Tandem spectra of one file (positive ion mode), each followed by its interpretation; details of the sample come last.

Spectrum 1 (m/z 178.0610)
strong (>30%): 119.0492 135.0317 135.0552 [C7H7N2O+] 172.9522 178.0609 [C8H8N3O2+ (precursor)]
medium (5-30%): 91.0546 [C7H7+] 92.0499 [C6H6N+] 107.0606 [C6H7N2+] 133.0396 [C7H5N2O+] 135.0914 136.0588 144.0368 149.0706 154.9415 161.0343 [C8H5N2O2+] 161.0708 163.0864 174.9849
Result: Composition C8H8N3O2+; not identified further. (p = 0.97). It comes off at 0.6 min.

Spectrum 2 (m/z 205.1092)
strong (>30%): 149.0709 [C8H9N2O+]
medium (5-30%): 91.0547 [C7H7+] 114.0930 116.1072 121.0762 [C7H9N2+] 124.0758 [C7H10NO+] 135.0917 [C8H11N2+] 147.0552 [C8H7N2O+] 150.0746 162.0661 [C8H8N3O+] 178.0972 [C9H12N3O+] 187.0890 188.0483 188.0849 189.0685
weak (<5%): 106.0666 [C7H8N+] 123.0934 [C7H11N2+] 160.0988
Result: Tentative composition C10H13N4O+. Another ion of the same compound would help confirm this. (p = 0.55). It comes off at 0.6 min.

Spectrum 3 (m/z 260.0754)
strong (>30%): 155.0701 174.0637 200.0460 243.0485 [C9H8N4NaO3+] 244.0718 260.0752 [C9H11N5NaO3+ (precursor)]
medium (5-30%): 83.0505 [C5H7O+] 111.0455 [C6H7O2+] 127.0770 129.0563 [C6H9O3+] 173.0810 201.0487 216.0788 217.0704 [C8H10N4NaO2+] 229.1050 233.9989 237.9116
weak (<5%): 217.1094
Result: C9H11N5NaO3+; most likely C9H11N5O3 as [M+Na]+. No structure assigned. Another ion of the same compound would help confirm this. (p = 0.91). It comes off at 1.6 min.

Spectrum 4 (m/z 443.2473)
strong (>30%): 89.0602 [C4H9O2+] 103.0393 [C4H7O3+] 103.0757 [C5H11O2+] 117.0549 [C5H9O3+] 133.0860
medium (5-30%): 87.0445 [C4H7O2+] 99.0454 [C5H7O2+] 101.0602 [C5H9O2+] 113.0610 [C6H9O2+] 123.0933 131.0715 [C6H11O3+] 147.1035 [C7H15O3+] 161.0832 177.1124 [C8H17O4+] 205.1100
weak (<5%): 90.0642 149.0724 443.2449 [C19H39O11+ (precursor)]
Result: C19H39O11+; most likely C19H38O11 as [M+H]+. No structure assigned. Likely class: Carboxylic acids and derivatives. (p = 0.92). It comes off at 2.6 min.
Structure candidates for C19H38O11 [M+H]+, most likely first: O=C(O)CCOCCOCCOCCOCCOCCOCCOCCOCCO: 17%; O=COCCOCCOCCOCCOCCOCCOCCOCCOCCO (in silico): 14%; COC(=O)COCCOCCOCCOCCOCCOCCOCCOCCO: 3%; something else: 66%

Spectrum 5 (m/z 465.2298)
strong (>30%): 465.2303 [C19H38NaO11+ (precursor)]
weak (<5%): 123.0927 245.1025 275.1133 [C10H20NaO7+] 289.1297 363.1689 [C16H27O9+] 407.2311 [C19H35O9+] 419.2333
Result: C19H38NaO11+; most likely C19H38O11 as [M+Na]+. No structure assigned. Likely class: Carboxylic acids and derivatives. Another ion of the same compound would help confirm this. (p = 0.91). It comes off at 2.6 min.

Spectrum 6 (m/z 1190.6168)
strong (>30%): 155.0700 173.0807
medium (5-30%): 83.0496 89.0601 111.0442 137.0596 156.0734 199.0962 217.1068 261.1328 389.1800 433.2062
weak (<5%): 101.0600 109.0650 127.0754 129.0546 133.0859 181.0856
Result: Unknown. It comes off at 5.4 min.

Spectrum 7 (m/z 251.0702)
strong (>30%): 167.0855 [C13H11+] 195.0804 [C14H11O+] 223.0753 [C15H11O2+]
medium (5-30%): 133.0649 145.0284 [C9H5O2+] 165.0698 [C13H9+] 168.0889 177.0696 [C14H9+] 178.0775 179.0853 [C14H11+] 193.0609 196.0838 205.0618 224.0785 233.0597 [C16H9O2+] 251.0701 [C16H11O3+ (precursor)]
weak (<5%): 103.0756 175.0504
Result: Composition C16H11O3+; not identified further. (p = 1.00). It comes off at 6.2 min.

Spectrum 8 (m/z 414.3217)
strong (>30%): 89.0602 121.0650 [C8H9O+] 133.0860 165.0910 [C10H13O2+] 271.1537 [C14H23O5+]
medium (5-30%): 85.1017 [C6H13+] 93.0703 [C7H9+] 122.0683 128.0707 147.0804 [C10H11O+] 166.0944 177.1120 209.1171 [C12H17O3+] 210.1488 [C12H20NO2+] 247.2056 272.1571 291.2311 397.2944 [C23H41O5+]
Result: Composition C23H44NO5+; not identified further. (p = 1.00). It comes off at 6.9 min.

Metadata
Organism or sample type: Homo sapiens
MS platform: Q Exactive
Preparation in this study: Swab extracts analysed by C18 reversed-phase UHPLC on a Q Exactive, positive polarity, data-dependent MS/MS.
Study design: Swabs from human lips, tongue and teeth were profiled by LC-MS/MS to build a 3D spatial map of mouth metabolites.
Method: C18 RP-UHPLC, Q Exactive, positive mode
Material: mouth swab
Title: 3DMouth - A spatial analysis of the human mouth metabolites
